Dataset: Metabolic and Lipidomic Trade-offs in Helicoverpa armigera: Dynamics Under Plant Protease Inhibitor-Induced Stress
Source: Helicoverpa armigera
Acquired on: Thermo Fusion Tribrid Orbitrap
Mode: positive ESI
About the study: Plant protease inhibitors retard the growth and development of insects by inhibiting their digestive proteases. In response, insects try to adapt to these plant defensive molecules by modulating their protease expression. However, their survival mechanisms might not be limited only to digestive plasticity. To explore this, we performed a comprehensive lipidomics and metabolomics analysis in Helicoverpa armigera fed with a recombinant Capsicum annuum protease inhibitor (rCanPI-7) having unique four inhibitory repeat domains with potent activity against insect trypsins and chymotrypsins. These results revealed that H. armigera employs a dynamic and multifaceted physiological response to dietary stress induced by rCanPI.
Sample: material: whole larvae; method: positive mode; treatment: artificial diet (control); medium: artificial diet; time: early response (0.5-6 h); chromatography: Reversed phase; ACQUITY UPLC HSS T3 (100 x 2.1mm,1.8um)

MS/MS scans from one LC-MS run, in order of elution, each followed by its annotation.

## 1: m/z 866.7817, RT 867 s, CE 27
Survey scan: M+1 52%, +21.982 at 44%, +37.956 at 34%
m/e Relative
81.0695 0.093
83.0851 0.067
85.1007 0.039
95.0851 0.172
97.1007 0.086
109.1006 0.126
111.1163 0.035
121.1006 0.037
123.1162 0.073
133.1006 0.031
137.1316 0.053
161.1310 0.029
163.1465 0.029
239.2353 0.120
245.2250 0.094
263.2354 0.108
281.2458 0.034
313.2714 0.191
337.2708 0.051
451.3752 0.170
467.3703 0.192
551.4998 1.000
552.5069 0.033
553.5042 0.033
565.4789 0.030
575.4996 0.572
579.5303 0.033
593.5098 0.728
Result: Ion formula C53H104NO7+; adduct and structure open.
Peak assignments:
- 593.5098: C37H69O5+
- 551.4998: C35H67O4+
- 467.3703: C28H51O5+
- 451.3752: C28H51O4+
- 337.2708: C21H37O3+
- 313.2714: C19H37O3+
- 263.2354: C18H31O+
- 245.2250: C18H29+
- 239.2353: C16H31O+
- 137.1316: C10H17+
- 123.1162: C9H15+
- 109.1006: C8H13+
- 97.1007: C7H13+
- 95.0851: C7H11+
- 83.0851: C6H11+
- 81.0695: C6H9+

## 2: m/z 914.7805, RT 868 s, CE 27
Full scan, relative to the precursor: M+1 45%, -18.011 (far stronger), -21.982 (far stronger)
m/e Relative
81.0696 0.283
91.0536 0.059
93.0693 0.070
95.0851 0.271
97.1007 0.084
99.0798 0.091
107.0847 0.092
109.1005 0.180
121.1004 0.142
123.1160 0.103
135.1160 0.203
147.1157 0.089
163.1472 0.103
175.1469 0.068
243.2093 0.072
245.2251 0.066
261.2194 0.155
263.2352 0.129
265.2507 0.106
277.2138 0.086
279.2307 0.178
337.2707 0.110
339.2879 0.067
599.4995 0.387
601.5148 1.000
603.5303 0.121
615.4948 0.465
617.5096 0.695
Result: Ion formula C55H105NNaO7+; adduct and structure open. This ion alone may not settle the call.
Peak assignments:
- 615.4948: C37H68NaO5+
- 599.4995: C37H68NaO4+
- 279.2307: C18H31O2+
- 245.2251: C18H29+
- 243.2093: C18H27+
- 175.1469: C13H19+
- 163.1472: C12H19+
- 147.1157: C11H15+
- 135.1160: C10H15+
- 123.1160: C9H15+
- 121.1004: C9H13+
- 109.1005: C8H13+
- 107.0847: C8H11+
- 99.0798: C6H11O+
- 97.1007: C7H13+
- 95.0851: C7H11+
- 93.0693: C7H9+
- 91.0536: C7H7+
- 81.0696: C6H9+

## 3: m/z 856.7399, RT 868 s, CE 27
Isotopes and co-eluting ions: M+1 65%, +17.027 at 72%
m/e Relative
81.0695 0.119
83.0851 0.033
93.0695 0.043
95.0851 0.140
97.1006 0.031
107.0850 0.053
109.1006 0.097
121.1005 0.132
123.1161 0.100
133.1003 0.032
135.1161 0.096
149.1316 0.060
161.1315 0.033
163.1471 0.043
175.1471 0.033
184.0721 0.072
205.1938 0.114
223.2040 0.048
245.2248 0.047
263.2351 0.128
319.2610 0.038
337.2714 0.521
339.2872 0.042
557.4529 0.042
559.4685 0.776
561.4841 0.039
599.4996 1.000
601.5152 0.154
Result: triacylglycerol; TG 51:5; C54H94O6; [M+NH4]+. Sum composition; the individual chains are not resolved.
Peak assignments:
- 601.5152: C39H69O4+
- 599.4996: C39H67O4+
- 559.4685: C36H63O4+
- 557.4529: C36H61O4+
- 339.2872: C21H39O3+
- 337.2714: C21H37O3+
- 263.2351: C18H31O+
- 245.2248: C18H29+
- 223.2040: C15H27O+
- 205.1938: C15H25+
- 163.1471: C12H19+
- 149.1316: C11H17+
- 135.1161: C10H15+
- 123.1161: C9H15+
- 121.1005: C9H13+
- 109.1006: C8H13+
- 107.0850: C8H11+
- 95.0851: C7H11+
- 93.0695: C7H9+
- 81.0695: C6H9+

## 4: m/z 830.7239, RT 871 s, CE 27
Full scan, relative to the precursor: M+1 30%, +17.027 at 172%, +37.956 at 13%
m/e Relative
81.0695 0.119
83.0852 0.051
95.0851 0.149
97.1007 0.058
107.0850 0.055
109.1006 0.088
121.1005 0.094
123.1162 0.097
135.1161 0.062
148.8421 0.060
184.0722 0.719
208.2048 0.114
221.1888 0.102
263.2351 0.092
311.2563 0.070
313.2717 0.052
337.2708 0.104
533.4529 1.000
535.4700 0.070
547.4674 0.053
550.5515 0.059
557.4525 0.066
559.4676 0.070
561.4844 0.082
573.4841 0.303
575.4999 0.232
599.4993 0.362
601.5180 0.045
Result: triacylglycerol; TG 49:4; C52H92O6; [M+NH4]+. Sum composition; the individual chains are not resolved.
Peak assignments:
- 601.5180: C39H69O4+
- 599.4993: C39H67O4+
- 575.4999: C37H67O4+
- 573.4841: C37H65O4+
- 561.4844: C36H65O4+
- 559.4676: C36H63O4+
- 557.4525: C36H61O4+
- 550.5515: C36H72NO2+
- 547.4674: C35H63O4+
- 535.4700: C34H63O4+
- 533.4529: C34H61O4+
- 337.2708: C21H37O3+
- 313.2717: C19H37O3+
- 311.2563: C19H35O3+
- 263.2351: C18H31O+
- 221.1888: C15H25O+
- 208.2048: C14H26N+
- 135.1161: C10H15+
- 123.1162: C9H15+
- 121.1005: C9H13+
- 109.1006: C8H13+
- 107.0850: C8H11+
- 97.1007: C7H13+
- 95.0851: C7H11+
- 83.0852: C6H11+
- 81.0695: C6H9+

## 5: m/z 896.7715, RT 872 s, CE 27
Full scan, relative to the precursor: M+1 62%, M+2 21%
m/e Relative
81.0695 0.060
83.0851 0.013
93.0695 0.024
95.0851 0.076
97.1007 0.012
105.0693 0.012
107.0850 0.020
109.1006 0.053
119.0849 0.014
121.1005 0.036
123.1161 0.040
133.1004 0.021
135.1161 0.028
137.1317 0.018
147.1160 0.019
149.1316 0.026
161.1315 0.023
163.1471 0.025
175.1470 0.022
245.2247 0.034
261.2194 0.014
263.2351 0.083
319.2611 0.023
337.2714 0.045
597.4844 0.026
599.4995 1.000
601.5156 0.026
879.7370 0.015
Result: Lipid: TG 54:6 (C57H98O6, [M+NH4]+). Only the total of carbons and double bonds is known.
Peak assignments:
- 599.4995: C39H67O4+
- 337.2714: C21H37O3+
- 263.2351: C18H31O+
- 123.1161: C9H15+
- 109.1006: C8H13+
- 95.0851: C7H11+
- 81.0695: C6H9+

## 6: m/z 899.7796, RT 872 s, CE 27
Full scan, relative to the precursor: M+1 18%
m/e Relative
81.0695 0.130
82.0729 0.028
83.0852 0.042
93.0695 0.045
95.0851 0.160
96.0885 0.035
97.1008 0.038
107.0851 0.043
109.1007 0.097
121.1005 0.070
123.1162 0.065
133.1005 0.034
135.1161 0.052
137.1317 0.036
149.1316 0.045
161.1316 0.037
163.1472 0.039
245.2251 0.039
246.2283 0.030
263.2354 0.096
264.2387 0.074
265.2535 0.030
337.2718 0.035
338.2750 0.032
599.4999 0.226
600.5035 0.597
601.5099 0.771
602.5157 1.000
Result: Ion formula C56H103N2O6+; adduct and structure open. This ion alone may not settle the call.
Peak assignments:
- 602.5157: C38H68NO4+
- 601.5099: C34H69N2O6+
- 263.2354: C18H31O+
- 149.1316: C11H17+
- 135.1161: C10H15+
- 123.1162: C9H15+
- 121.1005: C9H13+
- 109.1007: C8H13+
- 107.0851: C8H11+
- 95.0851: C7H11+
- 93.0695: C7H9+
- 83.0852: C6H11+
- 81.0695: C6H9+

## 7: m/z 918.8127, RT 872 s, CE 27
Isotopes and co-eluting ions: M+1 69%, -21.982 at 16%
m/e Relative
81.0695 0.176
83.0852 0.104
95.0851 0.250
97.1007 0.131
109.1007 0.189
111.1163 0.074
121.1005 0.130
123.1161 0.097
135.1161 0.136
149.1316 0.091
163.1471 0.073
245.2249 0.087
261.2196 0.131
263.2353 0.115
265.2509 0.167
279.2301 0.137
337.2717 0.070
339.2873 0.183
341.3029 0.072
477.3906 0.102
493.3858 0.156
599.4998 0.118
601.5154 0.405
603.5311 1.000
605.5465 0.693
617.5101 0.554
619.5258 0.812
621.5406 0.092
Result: C57H108NO7+; most likely C57H104O7 as [M+NH4]+. No structure assigned.
Peak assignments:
- 621.5406: C39H73O5+
- 619.5258: C39H71O5+
- 617.5101: C39H69O5+
- 605.5465: C39H73O4+
- 603.5311: C39H71O4+
- 601.5154: C39H69O4+
- 493.3858: C30H53O5+
- 477.3906: C30H53O4+
- 341.3029: C21H41O3+
- 339.2873: C21H39O3+
- 337.2717: C21H37O3+
- 279.2301: C18H31O2+
- 265.2509: C18H33O+
- 263.2353: C18H31O+
- 261.2196: C18H29O+
- 245.2249: C18H29+
- 163.1471: C12H19+
- 149.1316: C11H17+
- 135.1161: C10H15+
- 123.1161: C9H15+
- 121.1005: C9H13+
- 111.1163: C8H15+
- 109.1007: C8H13+
- 97.1007: C7H13+
- 95.0851: C7H11+
- 83.0852: C6H11+
- 81.0695: C6H9+

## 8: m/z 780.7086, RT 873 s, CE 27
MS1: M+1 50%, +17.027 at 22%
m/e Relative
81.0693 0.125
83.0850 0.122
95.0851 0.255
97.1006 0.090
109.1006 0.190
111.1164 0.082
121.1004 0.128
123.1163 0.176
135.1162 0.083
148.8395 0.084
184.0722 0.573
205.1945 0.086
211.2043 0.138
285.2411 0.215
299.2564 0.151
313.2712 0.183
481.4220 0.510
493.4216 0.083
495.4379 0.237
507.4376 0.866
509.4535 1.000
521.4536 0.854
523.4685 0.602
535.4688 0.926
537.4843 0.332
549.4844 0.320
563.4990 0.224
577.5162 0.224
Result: [M+NH4]+ of TG 45:1, C48H90O6 (rule-based lipid annotation).
Peak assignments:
- 577.5162: C37H69O4+
- 563.4990: C36H67O4+
- 549.4844: C35H65O4+
- 537.4843: C34H65O4+
- 535.4688: C34H63O4+
- 523.4685: C33H63O4+
- 521.4536: C33H61O4+
- 509.4535: C32H61O4+
- 507.4376: C32H59O4+
- 495.4379: C31H59O4+
- 493.4216: C31H57O4+
- 481.4220: C30H57O4+
- 313.2712: C19H37O3+
- 299.2564: C18H35O3+
- 285.2411: C17H33O3+
- 211.2043: C14H27O+
- 205.1945: C15H25+
- 135.1162: C10H15+
- 123.1163: C9H15+
- 121.1004: C9H13+
- 111.1164: C8H15+
- 109.1006: C8H13+
- 97.1006: C7H13+
- 95.0851: C7H11+
- 83.0850: C6H11+
- 81.0693: C6H9+

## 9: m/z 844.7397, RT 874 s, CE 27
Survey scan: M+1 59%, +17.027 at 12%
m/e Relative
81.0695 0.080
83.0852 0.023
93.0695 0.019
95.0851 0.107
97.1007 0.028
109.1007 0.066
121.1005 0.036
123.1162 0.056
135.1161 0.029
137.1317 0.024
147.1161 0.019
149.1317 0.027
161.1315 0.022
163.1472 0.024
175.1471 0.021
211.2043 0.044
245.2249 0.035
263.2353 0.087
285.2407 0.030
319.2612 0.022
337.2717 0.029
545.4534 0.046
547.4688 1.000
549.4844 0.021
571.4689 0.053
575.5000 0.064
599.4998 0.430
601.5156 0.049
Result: Level 3: TG 50:4 | C53H94O6 | [M+NH4]+.
Peak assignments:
- 601.5156: C39H69O4+
- 599.4998: C39H67O4+
- 575.5000: C37H67O4+
- 571.4689: C37H63O4+
- 547.4688: C35H63O4+
- 545.4534: C35H61O4+
- 263.2353: C18H31O+
- 211.2043: C14H27O+
- 123.1162: C9H15+
- 109.1007: C8H13+
- 95.0851: C7H11+
- 81.0695: C6H9+

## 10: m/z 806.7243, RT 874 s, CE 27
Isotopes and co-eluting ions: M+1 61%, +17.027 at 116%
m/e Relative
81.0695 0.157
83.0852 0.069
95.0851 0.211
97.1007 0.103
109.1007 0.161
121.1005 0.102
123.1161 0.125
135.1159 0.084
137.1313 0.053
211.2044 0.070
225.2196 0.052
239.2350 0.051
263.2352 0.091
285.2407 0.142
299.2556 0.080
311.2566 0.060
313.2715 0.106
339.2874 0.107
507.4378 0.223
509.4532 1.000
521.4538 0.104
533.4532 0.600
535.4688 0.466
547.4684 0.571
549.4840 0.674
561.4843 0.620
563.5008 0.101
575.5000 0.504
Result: triacylglycerol; TG 47:2; C50H92O6; [M+NH4]+.
Peak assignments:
- 575.5000: C37H67O4+
- 563.5008: C36H67O4+
- 561.4843: C36H65O4+
- 549.4840: C35H65O4+
- 547.4684: C35H63O4+
- 535.4688: C34H63O4+
- 533.4532: C34H61O4+
- 521.4538: C33H61O4+
- 509.4532: C32H61O4+
- 507.4378: C32H59O4+
- 339.2874: C21H39O3+
- 313.2715: C19H37O3+
- 311.2566: C19H35O3+
- 299.2556: C18H35O3+
- 285.2407: C17H33O3+
- 263.2352: C18H31O+
- 239.2350: C16H31O+
- 225.2196: C15H29O+
- 211.2044: C14H27O+
- 137.1313: C10H17+
- 135.1159: C10H15+
- 123.1161: C9H15+
- 121.1005: C9H13+
- 109.1007: C8H13+
- 97.1007: C7H13+
- 95.0851: C7H11+
- 83.0852: C6H11+
- 81.0695: C6H9+

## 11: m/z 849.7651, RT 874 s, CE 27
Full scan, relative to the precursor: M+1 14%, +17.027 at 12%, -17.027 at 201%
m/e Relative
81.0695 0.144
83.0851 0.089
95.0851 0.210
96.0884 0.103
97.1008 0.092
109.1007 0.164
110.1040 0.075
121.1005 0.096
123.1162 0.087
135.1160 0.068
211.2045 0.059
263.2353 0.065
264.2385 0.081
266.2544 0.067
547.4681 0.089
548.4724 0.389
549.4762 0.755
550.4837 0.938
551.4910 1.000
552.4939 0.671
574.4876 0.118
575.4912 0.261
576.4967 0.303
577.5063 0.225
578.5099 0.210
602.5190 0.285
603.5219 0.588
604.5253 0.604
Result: Ion formula C52H101N2O6+; adduct and structure open. This ion alone may not settle the call.
Peak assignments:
- 604.5253: C38H70NO4+
- 578.5099: C36H68NO4+
- 576.4967: C36H66NO4+
- 575.4912: C32H67N2O6+
- 552.4939: C34H66NO4+
- 550.4837: C34H64NO4+
- 549.4762: C30H65N2O6+
- 263.2353: C18H31O+
- 211.2045: C14H27O+
- 135.1160: C10H15+
- 123.1162: C9H15+
- 121.1005: C9H13+
- 109.1007: C8H13+
- 97.1008: C7H13+
- 95.0851: C7H11+
- 83.0851: C6H11+
- 81.0695: C6H9+

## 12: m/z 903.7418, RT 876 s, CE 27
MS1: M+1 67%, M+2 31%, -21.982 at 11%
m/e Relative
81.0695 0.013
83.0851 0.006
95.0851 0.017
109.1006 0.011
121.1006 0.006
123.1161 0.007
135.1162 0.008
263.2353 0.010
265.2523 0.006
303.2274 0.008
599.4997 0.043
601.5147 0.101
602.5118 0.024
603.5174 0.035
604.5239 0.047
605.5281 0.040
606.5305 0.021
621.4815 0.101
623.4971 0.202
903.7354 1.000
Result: C57H100NaO6+; most likely C57H100O6 as [M+Na]+. No structure assigned.
Peak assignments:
- 903.7354: C57H100NaO6+ (precursor)
- 303.2274: C18H32NaO2+
- 109.1006: C8H13+
- 95.0851: C7H11+
- 81.0695: C6H9+

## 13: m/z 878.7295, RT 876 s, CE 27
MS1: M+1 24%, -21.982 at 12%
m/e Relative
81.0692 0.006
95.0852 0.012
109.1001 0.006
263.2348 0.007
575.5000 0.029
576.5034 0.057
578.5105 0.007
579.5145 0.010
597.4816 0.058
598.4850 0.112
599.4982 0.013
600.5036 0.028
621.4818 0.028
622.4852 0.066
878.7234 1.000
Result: Ion formula C54H97NNaO6+; adduct and structure open. This ion alone may not settle the call.
Peak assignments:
- 878.7234: C54H97NNaO6+ (precursor)
- 621.4818: C39H66NaO4+
- 600.5036: C40H67NNaO+
- 598.4850: C38H64NO4+
- 579.5145: C40H67O2+
- 109.1001: C8H13+
- 95.0852: C7H11+
- 81.0692: C6H9+

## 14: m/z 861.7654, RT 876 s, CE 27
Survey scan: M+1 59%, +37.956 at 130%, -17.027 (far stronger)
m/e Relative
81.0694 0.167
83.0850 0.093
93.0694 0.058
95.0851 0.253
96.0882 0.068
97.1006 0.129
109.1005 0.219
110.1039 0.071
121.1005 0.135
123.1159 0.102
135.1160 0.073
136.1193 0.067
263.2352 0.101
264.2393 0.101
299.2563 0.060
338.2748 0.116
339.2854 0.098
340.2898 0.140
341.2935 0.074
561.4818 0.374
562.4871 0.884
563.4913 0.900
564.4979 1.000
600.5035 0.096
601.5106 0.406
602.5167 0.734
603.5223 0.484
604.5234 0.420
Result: Ion formula C53H101N2O6+; adduct and structure open. This ion alone may not settle the call.
Peak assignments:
- 604.5234: C38H70NO4+
- 603.5223: C34H71N2O6+
- 564.4979: C35H66NO4+
- 563.4913: C31H67N2O6+
- 341.2935: C23H37N2+
- 339.2854: C21H39O3+
- 299.2563: C18H35O3+
- 263.2352: C18H31O+
- 135.1160: C10H15+
- 123.1159: C9H15+
- 121.1005: C9H13+
- 109.1005: C8H13+
- 97.1006: C7H13+
- 95.0851: C7H11+
- 93.0694: C7H9+
- 83.0850: C6H11+
- 81.0694: C6H9+

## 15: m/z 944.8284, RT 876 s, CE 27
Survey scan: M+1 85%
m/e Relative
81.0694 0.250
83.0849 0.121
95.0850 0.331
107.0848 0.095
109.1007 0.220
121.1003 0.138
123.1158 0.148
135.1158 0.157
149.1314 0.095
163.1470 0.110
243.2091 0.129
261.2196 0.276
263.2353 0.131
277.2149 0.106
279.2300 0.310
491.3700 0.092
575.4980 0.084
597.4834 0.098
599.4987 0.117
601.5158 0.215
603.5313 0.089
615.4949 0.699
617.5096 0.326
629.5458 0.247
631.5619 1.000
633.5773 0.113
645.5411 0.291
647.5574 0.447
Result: Tentative composition C59H110NO7+.
Peak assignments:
- 647.5574: C41H75O5+
- 645.5411: C41H73O5+
- 633.5773: C41H77O4+
- 631.5619: C41H75O4+
- 629.5458: C41H73O4+
- 617.5096: C39H69O5+
- 615.4949: C39H67O5+
- 603.5313: C39H71O4+
- 601.5158: C39H69O4+
- 599.4987: C39H67O4+
- 575.4980: C37H67O4+
- 491.3700: C30H51O5+
- 279.2300: C18H31O2+
- 277.2149: C18H29O2+
- 263.2353: C18H31O+
- 261.2196: C18H29O+
- 243.2091: C18H27+
- 163.1470: C12H19+
- 149.1314: C11H17+
- 135.1158: C10H15+
- 123.1158: C9H15+
- 121.1003: C9H13+
- 109.1007: C8H13+
- 107.0848: C8H11+
- 95.0850: C7H11+
- 83.0849: C6H11+
- 81.0694: C6H9+

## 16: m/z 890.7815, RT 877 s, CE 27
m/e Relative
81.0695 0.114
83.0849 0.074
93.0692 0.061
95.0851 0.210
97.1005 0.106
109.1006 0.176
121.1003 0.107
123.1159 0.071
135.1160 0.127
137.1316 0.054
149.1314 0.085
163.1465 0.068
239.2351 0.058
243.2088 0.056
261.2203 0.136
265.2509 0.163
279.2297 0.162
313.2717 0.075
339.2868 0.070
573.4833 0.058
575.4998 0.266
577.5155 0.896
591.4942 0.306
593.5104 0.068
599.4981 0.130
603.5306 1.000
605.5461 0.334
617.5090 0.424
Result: C55H104NO7+; most likely C55H100O7 as [M+NH4]+. No structure assigned.
Peak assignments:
- 617.5090: C39H69O5+
- 605.5461: C39H73O4+
- 603.5306: C39H71O4+
- 593.5104: C37H69O5+
- 591.4942: C37H67O5+
- 577.5155: C37H69O4+
- 575.4998: C37H67O4+
- 573.4833: C37H65O4+
- 339.2868: C21H39O3+
- 313.2717: C19H37O3+
- 279.2297: C18H31O2+
- 265.2509: C18H33O+
- 261.2203: C18H29O+
- 243.2088: C18H27+
- 239.2351: C16H31O+
- 163.1465: C12H19+
- 149.1314: C11H17+
- 137.1316: C10H17+
- 135.1160: C10H15+
- 123.1159: C9H15+
- 121.1003: C9H13+
- 109.1006: C8H13+
- 97.1005: C7H13+
- 95.0851: C7H11+
- 93.0692: C7H9+
- 83.0849: C6H11+
- 81.0695: C6H9+

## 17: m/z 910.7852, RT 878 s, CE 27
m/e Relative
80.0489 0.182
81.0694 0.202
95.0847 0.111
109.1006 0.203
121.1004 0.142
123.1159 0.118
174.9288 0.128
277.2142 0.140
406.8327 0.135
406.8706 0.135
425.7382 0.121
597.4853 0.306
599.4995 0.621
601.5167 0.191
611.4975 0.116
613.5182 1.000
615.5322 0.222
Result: [M+NH4]+ of TG 55:6, C58H100O6 (rule-based lipid annotation).
Peak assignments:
- 615.5322: C40H71O4+
- 613.5182: C40H69O4+
- 611.4975: C40H67O4+
- 601.5167: C39H69O4+
- 599.4995: C39H67O4+
- 597.4853: C39H65O4+
- 277.2142: C18H29O2+
- 123.1159: C9H15+
- 121.1004: C9H13+
- 109.1006: C8H13+
- 95.0847: C7H11+
- 81.0694: C6H9+
- 80.0489: C5H6N+

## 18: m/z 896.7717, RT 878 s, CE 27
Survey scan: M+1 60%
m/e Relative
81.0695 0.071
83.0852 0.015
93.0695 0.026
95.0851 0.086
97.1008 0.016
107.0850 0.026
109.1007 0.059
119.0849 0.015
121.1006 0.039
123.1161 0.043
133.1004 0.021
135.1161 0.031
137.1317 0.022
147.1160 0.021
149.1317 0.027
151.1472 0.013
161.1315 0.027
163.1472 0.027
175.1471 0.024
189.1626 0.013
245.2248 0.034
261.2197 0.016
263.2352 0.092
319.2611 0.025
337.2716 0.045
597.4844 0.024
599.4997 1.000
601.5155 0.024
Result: Lipid: TG 54:6 (C57H98O6, [M+NH4]+).
Peak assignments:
- 599.4997: C39H67O4+
- 337.2716: C21H37O3+
- 263.2352: C18H31O+
- 123.1161: C9H15+
- 109.1007: C8H13+
- 95.0851: C7H11+
- 81.0695: C6H9+

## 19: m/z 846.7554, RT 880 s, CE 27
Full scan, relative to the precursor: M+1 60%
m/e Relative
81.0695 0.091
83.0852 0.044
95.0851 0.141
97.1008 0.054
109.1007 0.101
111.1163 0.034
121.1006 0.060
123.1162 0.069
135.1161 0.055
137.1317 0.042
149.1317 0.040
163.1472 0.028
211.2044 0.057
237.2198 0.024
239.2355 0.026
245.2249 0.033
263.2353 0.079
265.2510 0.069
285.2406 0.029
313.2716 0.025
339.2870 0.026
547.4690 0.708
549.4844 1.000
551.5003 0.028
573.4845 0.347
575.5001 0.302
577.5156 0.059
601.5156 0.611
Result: Level 3: TG 50:3 | C53H96O6 | [M+NH4]+.
Peak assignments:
- 601.5156: C39H69O4+
- 577.5156: C37H69O4+
- 575.5001: C37H67O4+
- 573.4845: C37H65O4+
- 549.4844: C35H65O4+
- 547.4690: C35H63O4+
- 265.2510: C18H33O+
- 263.2353: C18H31O+
- 211.2044: C14H27O+
- 149.1317: C11H17+
- 137.1317: C10H17+
- 135.1161: C10H15+
- 123.1162: C9H15+
- 121.1006: C9H13+
- 109.1007: C8H13+
- 97.1008: C7H13+
- 95.0851: C7H11+
- 83.0852: C6H11+
- 81.0695: C6H9+

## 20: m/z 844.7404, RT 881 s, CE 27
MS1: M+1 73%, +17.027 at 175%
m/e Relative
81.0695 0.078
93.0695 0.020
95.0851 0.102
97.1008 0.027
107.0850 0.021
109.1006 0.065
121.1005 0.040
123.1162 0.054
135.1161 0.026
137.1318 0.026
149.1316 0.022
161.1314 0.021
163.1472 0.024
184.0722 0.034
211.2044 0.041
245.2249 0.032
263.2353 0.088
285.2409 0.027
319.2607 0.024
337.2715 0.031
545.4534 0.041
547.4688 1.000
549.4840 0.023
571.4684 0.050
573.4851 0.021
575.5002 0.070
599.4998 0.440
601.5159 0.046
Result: [M+NH4]+ of TG 50:4, C53H94O6 (rule-based lipid annotation).
Peak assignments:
- 601.5159: C39H69O4+
- 599.4998: C39H67O4+
- 575.5002: C37H67O4+
- 571.4684: C37H63O4+
- 547.4688: C35H63O4+
- 545.4534: C35H61O4+
- 263.2353: C18H31O+
- 211.2044: C14H27O+
- 123.1162: C9H15+
- 109.1006: C8H13+
- 95.0851: C7H11+
- 81.0695: C6H9+

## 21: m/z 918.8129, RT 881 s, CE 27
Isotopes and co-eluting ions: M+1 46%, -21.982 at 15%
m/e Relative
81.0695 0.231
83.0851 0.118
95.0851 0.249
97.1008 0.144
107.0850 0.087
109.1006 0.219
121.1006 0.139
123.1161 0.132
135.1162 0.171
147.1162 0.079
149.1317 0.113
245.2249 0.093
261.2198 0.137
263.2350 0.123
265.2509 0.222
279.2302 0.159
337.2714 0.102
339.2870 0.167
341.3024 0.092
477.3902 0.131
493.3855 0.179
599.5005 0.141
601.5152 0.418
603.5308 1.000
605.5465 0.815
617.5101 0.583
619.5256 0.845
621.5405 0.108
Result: C57H108NO7+; most likely C57H104O7 as [M+NH4]+. No structure assigned.
Peak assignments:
- 621.5405: C39H73O5+
- 619.5256: C39H71O5+
- 617.5101: C39H69O5+
- 605.5465: C39H73O4+
- 603.5308: C39H71O4+
- 601.5152: C39H69O4+
- 493.3855: C30H53O5+
- 477.3902: C30H53O4+
- 341.3024: C21H41O3+
- 339.2870: C21H39O3+
- 337.2714: C21H37O3+
- 279.2302: C18H31O2+
- 265.2509: C18H33O+
- 263.2350: C18H31O+
- 261.2198: C18H29O+
- 245.2249: C18H29+
- 149.1317: C11H17+
- 147.1162: C11H15+
- 135.1162: C10H15+
- 123.1161: C9H15+
- 121.1006: C9H13+
- 109.1006: C8H13+
- 107.0850: C8H11+
- 97.1008: C7H13+
- 95.0851: C7H11+
- 83.0851: C6H11+
- 81.0695: C6H9+

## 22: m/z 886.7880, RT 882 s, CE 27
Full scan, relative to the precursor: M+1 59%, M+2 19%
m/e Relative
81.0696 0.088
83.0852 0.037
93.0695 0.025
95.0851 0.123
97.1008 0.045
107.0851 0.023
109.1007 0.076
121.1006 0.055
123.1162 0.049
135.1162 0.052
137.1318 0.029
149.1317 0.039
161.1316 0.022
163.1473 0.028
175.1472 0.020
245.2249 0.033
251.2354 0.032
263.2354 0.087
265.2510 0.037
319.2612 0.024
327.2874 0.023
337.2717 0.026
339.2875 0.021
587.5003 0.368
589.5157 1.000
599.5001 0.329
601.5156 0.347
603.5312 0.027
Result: Lipid: TG 53:4 (C56H100O6, [M+NH4]+).
Peak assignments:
- 601.5156: C39H69O4+
- 599.5001: C39H67O4+
- 589.5157: C38H69O4+
- 587.5003: C38H67O4+
- 263.2354: C18H31O+
- 135.1162: C10H15+
- 123.1162: C9H15+
- 121.1006: C9H13+
- 109.1007: C8H13+
- 97.1008: C7H13+
- 95.0851: C7H11+
- 81.0696: C6H9+
